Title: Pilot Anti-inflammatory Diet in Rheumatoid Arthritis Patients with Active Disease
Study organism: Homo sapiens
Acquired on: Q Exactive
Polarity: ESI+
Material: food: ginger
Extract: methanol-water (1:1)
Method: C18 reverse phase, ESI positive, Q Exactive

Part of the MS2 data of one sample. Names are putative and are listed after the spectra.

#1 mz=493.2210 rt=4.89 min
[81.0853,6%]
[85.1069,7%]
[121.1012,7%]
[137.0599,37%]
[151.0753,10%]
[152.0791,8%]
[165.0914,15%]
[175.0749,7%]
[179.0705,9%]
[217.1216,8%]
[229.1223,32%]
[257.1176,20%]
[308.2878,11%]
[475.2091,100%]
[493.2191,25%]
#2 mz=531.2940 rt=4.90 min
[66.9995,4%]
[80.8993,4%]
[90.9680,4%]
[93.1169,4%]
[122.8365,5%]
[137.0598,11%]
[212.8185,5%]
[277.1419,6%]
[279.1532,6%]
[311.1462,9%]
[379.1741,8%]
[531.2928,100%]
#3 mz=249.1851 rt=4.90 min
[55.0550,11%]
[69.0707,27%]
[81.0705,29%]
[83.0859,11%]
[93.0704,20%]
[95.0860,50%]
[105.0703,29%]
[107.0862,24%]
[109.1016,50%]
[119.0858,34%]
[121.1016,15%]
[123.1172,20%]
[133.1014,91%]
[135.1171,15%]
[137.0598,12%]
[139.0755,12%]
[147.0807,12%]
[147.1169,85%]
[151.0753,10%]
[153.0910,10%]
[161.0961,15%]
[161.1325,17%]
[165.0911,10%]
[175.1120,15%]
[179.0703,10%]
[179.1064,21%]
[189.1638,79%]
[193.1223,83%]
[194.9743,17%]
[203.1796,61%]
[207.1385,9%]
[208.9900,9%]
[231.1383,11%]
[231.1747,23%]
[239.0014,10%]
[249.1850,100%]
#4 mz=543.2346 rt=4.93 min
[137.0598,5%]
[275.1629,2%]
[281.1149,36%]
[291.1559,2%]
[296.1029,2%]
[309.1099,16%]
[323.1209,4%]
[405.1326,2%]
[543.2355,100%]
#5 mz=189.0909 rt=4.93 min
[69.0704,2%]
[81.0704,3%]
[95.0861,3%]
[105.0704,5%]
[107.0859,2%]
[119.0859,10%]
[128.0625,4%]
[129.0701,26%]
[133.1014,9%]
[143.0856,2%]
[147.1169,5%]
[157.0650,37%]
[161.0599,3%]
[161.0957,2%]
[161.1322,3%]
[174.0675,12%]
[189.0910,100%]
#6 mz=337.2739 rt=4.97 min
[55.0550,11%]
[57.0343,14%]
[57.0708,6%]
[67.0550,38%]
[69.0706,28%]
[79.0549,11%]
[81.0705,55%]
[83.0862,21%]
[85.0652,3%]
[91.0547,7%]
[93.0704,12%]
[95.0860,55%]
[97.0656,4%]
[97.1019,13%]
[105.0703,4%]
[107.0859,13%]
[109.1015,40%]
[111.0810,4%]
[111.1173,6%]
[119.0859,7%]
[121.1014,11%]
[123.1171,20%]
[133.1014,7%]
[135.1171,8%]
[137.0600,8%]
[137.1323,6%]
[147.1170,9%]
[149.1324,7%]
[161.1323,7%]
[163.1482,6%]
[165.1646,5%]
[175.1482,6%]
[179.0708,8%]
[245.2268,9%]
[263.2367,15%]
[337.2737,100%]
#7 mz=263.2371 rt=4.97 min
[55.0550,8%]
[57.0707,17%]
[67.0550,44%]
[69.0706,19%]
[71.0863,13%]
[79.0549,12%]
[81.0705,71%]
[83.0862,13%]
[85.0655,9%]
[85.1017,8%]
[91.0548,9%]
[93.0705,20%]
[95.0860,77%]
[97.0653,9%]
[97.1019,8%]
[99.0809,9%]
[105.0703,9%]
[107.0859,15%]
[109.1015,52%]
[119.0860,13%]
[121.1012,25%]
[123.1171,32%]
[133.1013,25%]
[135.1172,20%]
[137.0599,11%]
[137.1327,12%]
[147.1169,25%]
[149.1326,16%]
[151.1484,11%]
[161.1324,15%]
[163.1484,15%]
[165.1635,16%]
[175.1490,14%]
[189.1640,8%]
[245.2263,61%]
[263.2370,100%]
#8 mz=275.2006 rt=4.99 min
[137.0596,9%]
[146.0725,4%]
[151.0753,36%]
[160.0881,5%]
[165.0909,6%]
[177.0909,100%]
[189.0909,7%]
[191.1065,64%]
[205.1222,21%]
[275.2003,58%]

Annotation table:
1 (493.2210): No annotation.
2 (531.2940): Unassigned.
3 (249.1851): Composition C16H25O2+; not identified further.
Assigned peaks: 249.1850 C16H25O2+ precursor; 231.1747 C16H23O+ (loss of H2O); 207.1385 C13H19O2+ (loss of C3H6); 203.1796 C15H23+ (loss of CH2O2); 193.1223 C12H17O2+ (loss of C4H8); 189.1638 C14H21+ (loss of C2H4O2); 179.1064 C11H15O2+ (loss of C5H10); 175.1120 C12H15O+ (loss of C4H10O); 165.0911 C10H13O2+ (loss of C6H12); 161.1325 C12H17+ (loss of C4H8O2); 161.0961 C11H13O+ (loss of C5H12O); 153.0910 C9H13O2+ (loss of C7H12); 151.0753 C9H11O2+ (loss of C7H14); 147.1169 C11H15+; 147.0807 C10H11O+; 139.0755 C8H11O2+; 135.1171 C10H15+; 133.1014 C10H13+; 123.1172 C9H15+; 121.1016 C9H13+; 119.0858 C9H11+; 109.1016 C8H13+; 107.0862 C8H11+; 105.0703 C8H9+; 95.0860 C7H11+; 93.0704 C7H9+; 83.0859 C6H11+; 81.0705 C6H9+; 69.0707 C5H9+; 55.0550 C4H7+
4 (543.2346): Not annotated.
5 (189.0909): Composition C12H13O2+; not identified further.
Assigned peaks: 189.0910 C12H13O2+ precursor; 174.0675 C11H10O2+•; 161.0957 C11H13O+ (loss of CO); 161.0599 C10H9O2+ (loss of C2H4); 157.0650 C11H9O+ (loss of CH4O); 143.0856 C11H11+ (loss of CH2O2); 133.1014 C10H13+ (loss of C2O2); 129.0701 C10H9+ (loss of C2H4O2); 128.0625 C10H8+•; 119.0859 C9H11+ (loss of C3H2O2); 107.0859 C8H11+ (loss of C4H2O2); 105.0704 C8H9+ (loss of C4H4O2); 81.0704 C6H9+; 69.0704 C5H9+
6 (337.2739): Composition C21H37O3+; not identified further.
Assigned peaks: 337.2737 C21H37O3+ precursor; 263.2367 C18H31O+ (loss of C3H6O2); 245.2268 C18H29+ (loss of C3H8O3); 175.1482 C13H19+; 165.1646 C12H21+; 163.1482 C12H19+; 161.1323 C12H17+; 149.1324 C11H17+; 147.1170 C11H15+; 137.1323 C10H17+; 135.1171 C10H15+; 133.1014 C10H13+; 123.1171 C9H15+; 121.1014 C9H13+; 119.0859 C9H11+; 111.1173 C8H15+; 111.0810 C7H11O+; 109.1015 C8H13+; 107.0859 C8H11+; 105.0703 C8H9+; 97.1019 C7H13+; 97.0656 C6H9O+; 95.0860 C7H11+; 93.0704 C7H9+; 91.0547 C7H7+; 85.0652 C5H9O+; 83.0862 C6H11+; 81.0705 C6H9+; 79.0549 C6H7+; 69.0706 C5H9+; 67.0550 C5H7+; 57.0708 C4H9+; 57.0343 C3H5O+; 55.0550 C4H7+
7 (263.2371): Composition C18H31O+; not identified further. Likely class: Fatty Acyls.
Assigned peaks: 263.2370 C18H31O+ precursor; 245.2263 C18H29+ (loss of H2O); 189.1640 C14H21+ (loss of C4H10O); 175.1490 C13H19+ (loss of C5H12O); 165.1635 C12H21+ (loss of C6H10O); 163.1484 C12H19+; 161.1324 C12H17+; 151.1484 C11H19+; 149.1326 C11H17+; 147.1169 C11H15+; 137.1327 C10H17+; 135.1172 C10H15+; 133.1013 C10H13+; 123.1171 C9H15+; 121.1012 C9H13+; 119.0860 C9H11+; 109.1015 C8H13+; 107.0859 C8H11+; 105.0703 C8H9+; 99.0809 C6H11O+; 97.1019 C7H13+; 97.0653 C6H9O+; 95.0860 C7H11+; 93.0705 C7H9+; 91.0548 C7H7+; 85.1017 C6H13+; 85.0655 C5H9O+; 83.0862 C6H11+; 81.0705 C6H9+; 79.0549 C6H7+; 71.0863 C5H11+; 69.0706 C5H9+; 67.0550 C5H7+; 57.0707 C4H9+; 55.0550 C4H7+
8 (275.2006): Composition C18H27O2+; not identified further.
Assigned peaks: 275.2003 C18H27O2+ precursor; 205.1222 C13H17O2+ (loss of C5H10); 191.1065 C12H15O2+ (loss of C6H12); 189.0909 C12H13O2+ (loss of C6H14); 177.0909 C11H13O2+ (loss of C7H14); 165.0909 C10H13O2+; 151.0753 C9H11O2+
